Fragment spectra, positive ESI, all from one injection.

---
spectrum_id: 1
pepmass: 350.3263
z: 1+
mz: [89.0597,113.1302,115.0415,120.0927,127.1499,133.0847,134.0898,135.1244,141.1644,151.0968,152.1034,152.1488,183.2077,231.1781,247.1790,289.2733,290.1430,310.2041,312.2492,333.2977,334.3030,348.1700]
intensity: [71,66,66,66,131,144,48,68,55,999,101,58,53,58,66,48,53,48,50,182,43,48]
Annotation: C19H44NO4+; most likely C19H40O4 as [M+NH4]+. No structure assigned. Eluted at 410 s.
Peak formulas, by exact mass: 333.2977: C19H41O4+ loss of NH3 | 289.2733: C17H37O3+ loss of C2H7NO | 183.2077: C13H27+ loss of C6H17NO4 | 151.0968: C6H15O4+ loss of C13H29N | 141.1644: C10H21+ | 113.1302: C8H17+
Ranked candidates for C19H40O4 [M+NH4]+: 2-[2-(2-tridecoxyethoxy)ethoxy]ethanol, CCCCCCCCCCCCCOCCOCCOCCO 0.10 | 2-[2-[2-(11-methyldodecoxy)ethoxy]ethoxy]ethanol, CC(C)CCCCCCCCCCOCCOCCOCCO 0.04 | not listed 0.86

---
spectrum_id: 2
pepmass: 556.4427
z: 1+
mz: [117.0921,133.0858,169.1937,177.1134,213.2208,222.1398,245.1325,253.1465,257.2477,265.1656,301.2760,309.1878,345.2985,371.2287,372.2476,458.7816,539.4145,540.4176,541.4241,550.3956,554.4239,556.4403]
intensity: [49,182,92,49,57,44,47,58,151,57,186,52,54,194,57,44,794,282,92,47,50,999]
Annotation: Composition C28H62NO9+; not identified further. Likely class: Organooxygen compounds. Eluted at 397 s.
Peak formulas, by exact mass: 556.4403: C28H62NO9+ precursor | 539.4145: C28H59O9+ loss of NH3 | 371.2287: C16H35O9+ loss of C12H27N | 257.2477: C16H33O2+ | 213.2208: C14H29O+ | 169.1937: C12H25+ | 133.0858: C6H13O3+ | 117.0921: C6H13O2+

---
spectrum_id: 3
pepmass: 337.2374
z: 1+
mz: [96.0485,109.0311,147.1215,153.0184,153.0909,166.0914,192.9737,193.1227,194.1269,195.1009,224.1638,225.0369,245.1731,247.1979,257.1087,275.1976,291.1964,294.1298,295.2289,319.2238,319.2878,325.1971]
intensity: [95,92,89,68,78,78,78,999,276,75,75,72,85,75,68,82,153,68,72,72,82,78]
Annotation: Composition C20H33O4+; not identified further. Eluted at 417 s.
Peak formulas, by exact mass: 319.2238: C20H31O3+ loss of H2O | 291.1964: C18H27O3+ loss of C2H6O | 275.1976: C18H27O2+ loss of C2H6O2 | 245.1731: C13H25O4+ loss of C7H8 | 195.1009: C11H15O3+ loss of C9H18O | 193.1227: C12H17O2+ loss of C8H16O2 | 153.0909: C9H13O2+ loss of C11H20O2 | 153.0184: C7H5O4+ loss of C13H28

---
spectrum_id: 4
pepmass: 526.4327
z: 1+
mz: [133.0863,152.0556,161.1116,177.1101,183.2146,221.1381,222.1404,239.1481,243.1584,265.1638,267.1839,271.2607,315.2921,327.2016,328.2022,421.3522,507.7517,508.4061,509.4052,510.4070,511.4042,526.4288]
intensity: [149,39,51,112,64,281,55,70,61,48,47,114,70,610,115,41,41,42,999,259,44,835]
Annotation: C27H60NO8+; most likely C27H56O8 as [M+NH4]+. No structure assigned. Likely class: Organooxygen compounds. Eluted at 402 s.
Peak formulas, by exact mass: 526.4288: C27H60NO8+ precursor | 509.4052: C27H57O8+ loss of NH3 | 421.3522: C23H49O6+ loss of C4H11NO2 | 327.2016: C14H31O8+ loss of C13H29N | 271.2607: C17H35O2+ | 265.1638: C12H25O6+ | 243.1584: C13H23O4+ | 239.1481: C10H23O6+
Ranked candidates for C27H56O8 [M+NH4]+: CC(C)CCCCCCCCCCOCCOCCOCCOCCOCCOCCOCCO 0.15 | CCCCCCCCCCCCCOCCOCCOCCOCCOCCOCCOCCO 0.13 | not listed 0.72

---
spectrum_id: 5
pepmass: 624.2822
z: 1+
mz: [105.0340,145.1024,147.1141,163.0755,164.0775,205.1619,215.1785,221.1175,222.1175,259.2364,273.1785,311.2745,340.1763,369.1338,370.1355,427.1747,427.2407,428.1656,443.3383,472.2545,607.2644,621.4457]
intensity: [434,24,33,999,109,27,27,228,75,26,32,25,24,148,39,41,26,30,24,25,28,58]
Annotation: C34H42NO10+; most likely C34H38O10 as [M+NH4]+. No structure assigned. Likely class: Benzene and substituted derivatives. Eluted at 418 s.
Peak formulas, by exact mass: 427.1747: C24H27O7+ loss of C10H15NO3 | 221.1175: C13H17O3+ | 163.0755: C10H11O2+ | 105.0340: C7H5O+

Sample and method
Species: Homo sapiens
MS platform: maXis
Material: skin swab
Data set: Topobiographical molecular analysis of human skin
